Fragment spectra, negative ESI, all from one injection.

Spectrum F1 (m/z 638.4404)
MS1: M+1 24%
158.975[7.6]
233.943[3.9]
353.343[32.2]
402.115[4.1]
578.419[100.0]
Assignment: Fragments are those of a lysophosphatidylcholine. Mass fits LPC 23:0, C31H64NO7P, as [M+HCOO]-. Elutes at 555 s. CE 21.5.
Peaks:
- m/z 353.343 C23H45O2-
- m/z 578.419 C30H61NO7P- (loss of C2H4O2)

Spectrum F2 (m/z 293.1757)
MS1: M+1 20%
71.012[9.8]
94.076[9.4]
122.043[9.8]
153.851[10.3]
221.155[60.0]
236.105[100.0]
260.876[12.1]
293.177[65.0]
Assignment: Likely formula C17H26O4 ([M-H]-, ion C17H25O4-). Elutes at 549 s. CE 21.5.
Peaks:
- m/z 221.155 C14H21O2- (loss of C3H4O2)
- m/z 236.105 C13H16O4-•
- m/z 293.177 C17H25O4- (precursor)
Structure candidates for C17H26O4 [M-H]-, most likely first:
- CC(C)(C)C1=CC(O)(CCC(=O)O)C=C(C(C)(C)C)C1=O: 36%
- CCOC(=O)C1=CC(O)(C(C)(C)C)C(=O)C(C(C)(C)C)=C1: 4%
- (3,5-ditert-butyl-4-hydroxyphenyl) 3-hydroxypropanoate, CC(C)(C)c1cc(OC(=O)CCO)cc(C(C)(C)C)c1O: 4%
- none of these: 56%

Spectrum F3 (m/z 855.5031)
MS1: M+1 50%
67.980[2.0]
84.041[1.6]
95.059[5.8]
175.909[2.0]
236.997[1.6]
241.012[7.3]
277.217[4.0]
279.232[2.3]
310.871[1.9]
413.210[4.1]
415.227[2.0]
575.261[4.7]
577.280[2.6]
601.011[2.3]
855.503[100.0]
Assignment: Fragments are those of a phosphatidylinositol. Mass fits PI 18:2_18:3, C45H77O13P, as [M-H]-. Elutes at 559 s. CE 21.5.
Peaks:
- m/z 236.997 C10H6O5P-
- m/z 241.012 C6H10O8P-
- m/z 277.217 C18H29O2-
- m/z 279.232 C18H31O2-
- m/z 413.210 C21H34O6P-
- m/z 415.227 C28H31O3-
- m/z 575.261 C27H44O11P-
- m/z 577.280 C27H46O11P-
- m/z 855.503 C45H76O13P- (precursor)

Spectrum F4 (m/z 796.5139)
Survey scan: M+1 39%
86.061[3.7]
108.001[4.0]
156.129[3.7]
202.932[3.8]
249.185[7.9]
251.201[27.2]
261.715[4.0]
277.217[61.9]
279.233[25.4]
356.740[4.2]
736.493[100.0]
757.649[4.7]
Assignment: phosphatidylcholine; PC 16:2_18:3; C42H74NO8P; [M+HCOO]-. Elutes at 539 s. CE 21.5.
Peaks:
- m/z 249.185 C16H25O2-
- m/z 251.201 C16H27O2-
- m/z 277.217 C18H29O2-
- m/z 279.233 C18H31O2-
- m/z 736.493 C41H71NO8P- (loss of C2H4O2)

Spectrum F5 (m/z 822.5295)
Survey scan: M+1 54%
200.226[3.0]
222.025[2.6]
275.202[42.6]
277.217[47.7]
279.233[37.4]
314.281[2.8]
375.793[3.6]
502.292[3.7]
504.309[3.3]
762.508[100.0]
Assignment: phosphatidylcholine; PC 36:6; C44H76NO8P; [M+HCOO]-. Elutes at 555 s. CE 21.5.
Peaks:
- m/z 275.202 C18H27O2-
- m/z 277.217 C18H29O2-
- m/z 279.233 C18H31O2-
- m/z 762.508 C43H73NO8P- (loss of C2H4O2)

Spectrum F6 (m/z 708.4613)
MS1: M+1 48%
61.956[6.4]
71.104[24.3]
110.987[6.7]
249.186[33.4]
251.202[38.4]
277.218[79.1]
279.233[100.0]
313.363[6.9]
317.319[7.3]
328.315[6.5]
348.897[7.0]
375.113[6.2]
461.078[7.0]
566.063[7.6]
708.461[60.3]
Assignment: Likely formula C39H68NO8P ([M-H]-, ion C39H67NO8P-). Likely class: Glycerophospholipids. Elutes at 561 s. CE 21.5.
Peaks:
- m/z 249.186 C16H25O2-
- m/z 251.202 C16H27O2-
- m/z 277.218 C18H29O2-
- m/z 279.233 C18H31O2-
- m/z 708.461 C39H67NO8P- (precursor)

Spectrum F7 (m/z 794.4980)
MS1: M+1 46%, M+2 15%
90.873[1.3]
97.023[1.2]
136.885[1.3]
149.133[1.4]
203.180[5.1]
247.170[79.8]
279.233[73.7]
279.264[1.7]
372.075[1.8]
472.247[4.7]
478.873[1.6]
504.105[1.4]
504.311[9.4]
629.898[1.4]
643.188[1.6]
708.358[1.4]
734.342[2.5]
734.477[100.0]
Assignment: phosphatidylcholine; PC 16:4_18:2; C42H72NO8P; [M+HCOO]-. Elutes at 527 s. CE 21.5.
Peaks:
- m/z 203.180 C15H23-
- m/z 247.170 C16H23O2-
- m/z 279.233 C18H31O2-
- m/z 472.247 C23H39NO7P-
- m/z 504.311 C25H47NO7P-
- m/z 734.477 C41H69NO8P- (loss of C2H4O2)

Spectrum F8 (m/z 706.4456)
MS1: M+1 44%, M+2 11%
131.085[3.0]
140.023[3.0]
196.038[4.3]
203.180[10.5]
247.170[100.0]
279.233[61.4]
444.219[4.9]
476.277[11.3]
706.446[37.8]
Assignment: Head-group and chain ions give phosphatidylethanolamine: PE 16:4_18:2, C39H66NO8P, [M-H]-. Elutes at 547 s. CE 21.5.
Peaks:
- m/z 196.038 C5H11NO5P-
- m/z 203.180 C15H23-
- m/z 247.170 C16H23O2-
- m/z 279.233 C18H31O2-
- m/z 476.277 C23H43NO7P-
- m/z 706.446 C39H65NO8P- (precursor)

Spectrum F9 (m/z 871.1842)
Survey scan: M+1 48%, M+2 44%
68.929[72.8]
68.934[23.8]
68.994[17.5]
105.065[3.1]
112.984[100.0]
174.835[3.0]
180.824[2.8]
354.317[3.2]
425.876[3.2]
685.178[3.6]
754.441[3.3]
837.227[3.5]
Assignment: Unassigned. Elutes at 559 s. CE 21.5.

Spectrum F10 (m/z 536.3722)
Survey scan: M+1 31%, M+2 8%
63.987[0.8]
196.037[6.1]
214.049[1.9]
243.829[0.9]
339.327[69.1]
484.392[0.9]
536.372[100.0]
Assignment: [M-H]- of LPE 22:0, C27H56NO7P (rule-based lipid annotation). The spectrum gives chain length, not branching or attachment site. Elutes at 530 s. CE 21.5.
Peaks:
- m/z 196.037 C5H11NO5P-
- m/z 339.327 C22H43O2-
- m/z 536.372 C27H55NO7P- (precursor)

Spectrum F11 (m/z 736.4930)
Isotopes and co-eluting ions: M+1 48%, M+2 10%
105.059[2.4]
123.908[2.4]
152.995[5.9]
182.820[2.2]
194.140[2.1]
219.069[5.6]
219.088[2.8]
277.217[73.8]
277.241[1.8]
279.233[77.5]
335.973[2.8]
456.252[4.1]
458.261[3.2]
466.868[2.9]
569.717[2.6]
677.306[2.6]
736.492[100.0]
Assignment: Likely formula C41H72NO8P ([M-H]-, ion C41H71NO8P-). Elutes at 517 s. CE 21.5.
Peaks:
- m/z 152.995 C3H6O5P-
- m/z 277.217 C18H29O2-
- m/z 279.233 C18H31O2-
- m/z 456.252 C23H39NO6P-
- m/z 736.492 C41H71NO8P- (precursor)

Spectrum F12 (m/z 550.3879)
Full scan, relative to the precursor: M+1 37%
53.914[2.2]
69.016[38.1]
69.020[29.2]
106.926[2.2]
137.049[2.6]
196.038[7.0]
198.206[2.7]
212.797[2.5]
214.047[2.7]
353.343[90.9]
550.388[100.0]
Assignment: Fragments are those of a lysophosphatidylethanolamine. Mass fits LPE 23:0, C28H58NO7P, as [M-H]-. Elutes at 563 s. CE 21.5.
Peaks:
- m/z 196.038 C5H11NO5P-
- m/z 353.343 C23H45O2-
- m/z 550.388 C28H57NO7P- (precursor)

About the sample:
Organism or sample type: Solanum lycopersicum
Mass spectrometer: Thermo Q Exactive Plus Orbitrap
Study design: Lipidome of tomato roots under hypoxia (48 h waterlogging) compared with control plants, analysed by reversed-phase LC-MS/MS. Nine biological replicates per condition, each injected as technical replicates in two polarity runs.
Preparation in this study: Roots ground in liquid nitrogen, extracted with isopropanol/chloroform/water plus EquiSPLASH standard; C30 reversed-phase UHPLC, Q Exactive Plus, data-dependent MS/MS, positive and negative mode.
Run details: material: roots; strain: Moneymaker; treatment: hypoxia (48 h waterlogging); extract: isopropanol/chloroform/methanol lipid extraction; method: C30 reversed phase, negative mode
Title: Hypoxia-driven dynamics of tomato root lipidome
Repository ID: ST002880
